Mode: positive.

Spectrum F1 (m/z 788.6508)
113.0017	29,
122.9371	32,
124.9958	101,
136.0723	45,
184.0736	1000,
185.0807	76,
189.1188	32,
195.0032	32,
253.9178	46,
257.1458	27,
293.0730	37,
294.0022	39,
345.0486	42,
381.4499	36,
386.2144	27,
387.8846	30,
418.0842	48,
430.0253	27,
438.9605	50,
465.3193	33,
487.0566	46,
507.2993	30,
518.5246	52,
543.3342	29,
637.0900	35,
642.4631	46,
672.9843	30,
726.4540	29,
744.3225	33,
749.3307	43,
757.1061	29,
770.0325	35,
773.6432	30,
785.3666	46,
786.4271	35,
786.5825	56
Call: [M+H]+ of PC O-37:1, C45H90NO7P (rule-based lipid annotation). Retention 339 s.
Peaks: 184.0736: C5H15NO4P+; 185.0807: C9H13O4+

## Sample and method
Species: Homo sapiens
Instrument: impact
Material: feces
Clinical group: healthy
Method: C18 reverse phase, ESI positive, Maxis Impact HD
Time: day 2
Extract: ethanol-water (9:1)
Study: Malawi Legume Study
